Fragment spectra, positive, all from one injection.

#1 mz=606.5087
311.258[100] = C19H35O3+; 571.472[88] = C37H63O4+ (H2O + NH3 lost); 606.509[88] = precursor; 335.259[86] = C21H35O3+; 589.484[67] = C37H65O5+ (NH3 lost); 261.221[16] = C18H29O+; 337.274[6] = C21H37O3+; 309.242[4] = C19H33O3+; 317.248[4] = C21H33O2+; 243.210[4]; 135.117[3]; 237.223[3]; 121.101[3]; 497.435[2]; 149.133[2]
Result: DG 16:1_18:3, C37H64O5, [M+NH4]+; diacylglycerol by its class-specific fragments. RT = 397 s

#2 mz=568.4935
533.459[100] = C34H61O4+ (H2O + NH3 lost); 568.501[56] = precursor; 271.225[24] = C16H31O3+; 311.259[17] = C19H35O3+; 297.242[16] = C18H33O3+; 283.228[15] = C17H31O3+; 325.270[14]; 323.260[11] = C20H35O3+; 337.274[11] = C21H37O3+; 551.429[8]; 339.289[8] = C21H39O3+; 551.454[6]; 269.211[6] = C16H29O3+; 285.243[6] = C17H33O3+; 313.275[4] = C19H37O3+; 245.225[3]; 551.480[3]; 163.148[3]
Result: Ion C34H66NO5+, likely [M+NH4]+ of C34H62O5; structure open. RT = 397 s

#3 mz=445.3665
445.369[100] = precursor; 139.075[12] = C8H11O2+; 417.372[11] = C28H49O2+ (CO lost); 307.299[10] = C21H39O+ (C8H10O2 lost); 289.289[7] = C21H37+ (C8H12O3 lost); 427.360[6] = C29H47O2+ (H2O lost); 410.404[4]; 361.281[4]; 203.105[4]; 403.362[3] = C27H47O2+ (C2H2O lost); 135.118[3] = C10H15+; 163.149[3] = C12H19+; 389.303[3] = C25H41O3+ (C4H8 lost); 111.115[2]; 55.058[2]; 79.060[2]; 165.094[2]; 69.070[2] = C5H9+
Result: The ion is C29H49O3+. RT = 401 s

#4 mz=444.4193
444.419[100] = precursor; 409.381[75] = C30H49+ (H2O + NH3 lost); 191.179[44] = C14H23+; 135.118[29] = C10H15+; 427.392[26] = C30H51O+ (NH3 lost); 121.102[21] = C9H13+; 95.087[19] = C7H11+; 149.134[19] = C11H17+; 163.147[17]; 81.072[17] = C6H9+; 109.102[16] = C8H13+; 189.165[14] = C14H21+; 123.116[14] = C9H15+; 137.132[13] = C10H17+; 161.132[13] = C12H17+; 107.087[12] = C8H11+; 217.194[12] = C16H25+; 119.087[11] = C9H11+
Result: Ion C30H54NO+, likely [M+NH4]+ of C30H50O; structure open. RT = 396 s

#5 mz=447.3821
405.372[100] = C27H49O2+ (C2H2O lost); 447.382[69] = precursor; 429.376[16] = C29H49O2+ (H2O lost); 169.083[5]; 153.093[3]; 139.076[2]; 165.090[2]
Result: The ion is C29H51O3+. RT = 396 s

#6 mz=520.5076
264.268[100] = C18H34N+; 520.509[98] = precursor; 282.279[13] = C18H36NO+; 502.500[11] = C34H64NO+ (H2O lost); 252.269[6] = C17H34N+; 490.503[4]
Result: The ion is C34H66NO2+. Class: Sphingolipids. RT = 401 s

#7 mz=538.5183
264.269[100] = C18H34N+; 520.508[96] = C34H66NO2+ (H2O lost); 538.519[20] = precursor; 282.279[16] = C18H36NO+; 502.499[14] = C34H64NO+ (2 H2O lost); 252.269[11] = C17H34N+; 490.499[4] = C33H64NO+ (CH4O2 lost)
Result: Level 3: Cer 18:1;O2/16:0 | C34H67NO3 | [M+H]+. Double-bond positions are not determined. RT = 401 s

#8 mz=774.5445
774.541[100] = precursor; 385.274[32]; 390.277[15]; 633.522[9]; 508.283[2] = C27H43NO6P+; 738.470[2]; 756.536[1] = C45H75NO6P+ (H2O lost); 731.492[1]; 184.074[1]; 292.301[1]; 589.523[1]
Result: Ion C45H77NO7P+, likely [M+H]+ of C45H76NO7P; structure open. Class: Glycerophospholipids. RT = 395 s

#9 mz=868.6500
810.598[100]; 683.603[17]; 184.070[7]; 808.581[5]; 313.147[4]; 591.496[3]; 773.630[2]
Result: Not annotated. RT = 403 s

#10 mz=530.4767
495.441[100] = C31H59O4+ (H2O + NH3 lost); 285.243[86] = C17H33O3+; 313.274[26] = C19H37O3+; 530.478[26] = precursor; 257.211[21] = C15H29O3+; 513.452[9] = C31H61O5+ (NH3 lost); 211.205[2]; 229.216[2]
Result: Level 3: DG 14:0_14:0 | C31H60O5 | [M+NH4]+. RT = 396 s

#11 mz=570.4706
570.470[100] = precursor; 465.395[36] = C29H53O4+ (C4H11NO2 lost); 409.330[32] = C25H45O4+ (C8H19NO2 lost); 437.361[22] = C27H49O4+ (C6H15NO2 lost); 271.191[21] = C15H27O4+; 353.267[15] = C21H37O4+; 493.431[10] = C31H57O4+ (C2H7NO2 lost); 325.237[9] = C19H33O4+; 327.252[8] = C19H35O4+; 381.302[8] = C23H41O4+ (C10H23NO2 lost); 553.452[6] = C33H61O6+ (NH3 lost); 299.227[5]; 127.114[3] = C8H15O+; 299.213[3]; 237.219[3]; 265.266[2]; 297.210[2]; 535.465[2]
Result: Level 3: TG 30:1 | C33H60O6 | [M+NH4]+. RT = 401 s

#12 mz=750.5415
750.544[100] = precursor; 361.275[33] = C23H37O3+; 390.278[22]; 609.522[14]; 484.283[3] = C25H43NO6P+; 387.290[2] = C25H39O3+; 732.533[2] = C43H75NO6P+ (H2O lost); 292.301[2] = C20H38N+; 203.181[1] = C15H23+; 269.228[1]; 364.266[1]; 464.315[1]; 305.286[1]
Result: Ion C43H77NO7P+, likely [M+H]+ of C43H76NO7P; structure open. Class: Glycerophospholipids. RT = 400 s

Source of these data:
Organism or sample type: Homo sapiens
Material: white adipose tissue
Time: 7 days
Method: positive ion mode
Dose: 1 uM
Data set: Metabolomics Workbench ST000675 - GNPS - Effects of rosiglitazone treatment on lipid composition
